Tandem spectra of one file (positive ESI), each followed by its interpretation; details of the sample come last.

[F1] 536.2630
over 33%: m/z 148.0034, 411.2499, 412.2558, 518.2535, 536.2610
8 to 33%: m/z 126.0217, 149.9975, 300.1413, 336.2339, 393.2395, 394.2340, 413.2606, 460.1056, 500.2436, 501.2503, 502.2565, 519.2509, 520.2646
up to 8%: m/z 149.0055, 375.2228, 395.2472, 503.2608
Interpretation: [M+Na]+ of C26H43NO7S; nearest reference CC(CCC(=O)NCCS(=O)(=O)O)C1CCC2C3C(O)CC4CC(=O)CCC4(C)C3CC(O)C12C, or a close isomer. Observed at 5.3 min.

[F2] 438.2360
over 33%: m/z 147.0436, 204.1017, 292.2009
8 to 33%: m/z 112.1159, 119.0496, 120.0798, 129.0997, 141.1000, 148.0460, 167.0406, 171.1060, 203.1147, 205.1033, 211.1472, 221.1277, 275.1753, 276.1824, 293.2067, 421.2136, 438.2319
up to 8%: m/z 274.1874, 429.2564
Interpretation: The ion is C25H32N3O4+. Estimated probability 1.00. Observed at 3.9 min.

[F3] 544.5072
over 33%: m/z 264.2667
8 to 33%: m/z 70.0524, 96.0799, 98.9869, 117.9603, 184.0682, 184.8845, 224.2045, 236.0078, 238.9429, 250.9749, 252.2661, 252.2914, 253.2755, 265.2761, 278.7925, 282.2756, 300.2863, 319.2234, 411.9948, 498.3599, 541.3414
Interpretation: ceramide; Cer 18:1;O2/18:2; C36H67NO3; [M+H-H2O]+. Observed at 13.6 min.

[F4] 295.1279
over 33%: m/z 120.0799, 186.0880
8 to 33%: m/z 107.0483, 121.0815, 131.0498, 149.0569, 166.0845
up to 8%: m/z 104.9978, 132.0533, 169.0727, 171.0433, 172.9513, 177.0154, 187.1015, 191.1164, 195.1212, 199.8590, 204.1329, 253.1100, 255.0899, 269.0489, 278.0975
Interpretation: Likely formula C14H18N2O5 ([M+H]+, ion C14H19N2O5+). Likely class: Carboxylic acids and derivatives. Estimated probability 0.96. Observed at 1.5 min.
Structure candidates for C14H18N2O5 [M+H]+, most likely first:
- Glutamylphenylalanine, NC(CCC(=O)NC(Cc1ccccc1)C(=O)O)C(=O)O, p=0.38
- Gaburedin A, O=C(O)CCCNC(=O)NC(Cc1ccccc1)C(=O)O, p=0.04
- CC(=O)NC(CO)C(=O)NC(Cc1ccccc1)C(=O)O, p=0.04
- not listed, p=0.54

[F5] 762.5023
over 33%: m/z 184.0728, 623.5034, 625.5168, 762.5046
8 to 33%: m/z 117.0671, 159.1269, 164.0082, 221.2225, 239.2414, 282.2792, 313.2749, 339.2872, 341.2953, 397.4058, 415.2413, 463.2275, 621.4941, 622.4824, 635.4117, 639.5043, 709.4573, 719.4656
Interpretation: The ion is C41H74NNaO8P+. Likely class: Glycerophospholipids. Another ion of the same compound would help confirm this. Estimated probability 0.92. Observed at 13.3 min.

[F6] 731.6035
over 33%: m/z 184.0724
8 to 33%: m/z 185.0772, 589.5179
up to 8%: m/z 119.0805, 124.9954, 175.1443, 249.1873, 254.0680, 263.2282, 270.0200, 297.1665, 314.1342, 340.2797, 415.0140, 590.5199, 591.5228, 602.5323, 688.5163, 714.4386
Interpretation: The ion is C41H84N2O6P+. Likely class: Sphingolipids. Estimated probability 0.99. Observed at 13.7 min.

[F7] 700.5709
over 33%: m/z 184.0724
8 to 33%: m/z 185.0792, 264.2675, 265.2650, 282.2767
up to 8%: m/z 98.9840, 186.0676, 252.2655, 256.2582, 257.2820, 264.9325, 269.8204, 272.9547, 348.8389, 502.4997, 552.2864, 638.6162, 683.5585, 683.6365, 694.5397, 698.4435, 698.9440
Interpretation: Lipid: HexCer 18:1;O2/16:0 (C40H77NO8, [M+H]+). Double-bond positions are not determined. Observed at 13.0 min.

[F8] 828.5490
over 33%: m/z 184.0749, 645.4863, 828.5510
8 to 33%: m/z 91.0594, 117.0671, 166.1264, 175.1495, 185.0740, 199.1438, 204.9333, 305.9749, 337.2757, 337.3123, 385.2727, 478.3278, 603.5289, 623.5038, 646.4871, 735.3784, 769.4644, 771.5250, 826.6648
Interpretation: The ion is C46H80NNaO8P+. Likely class: Glycerophospholipids. Another ion of the same compound would help confirm this. Estimated probability 0.92. Observed at 13.1 min.

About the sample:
Organism or sample type: Mus musculus
Mass spectrometer: maXis
Preparation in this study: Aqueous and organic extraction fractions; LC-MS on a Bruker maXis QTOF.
Extract: aqueous
Project: Mouse dataset
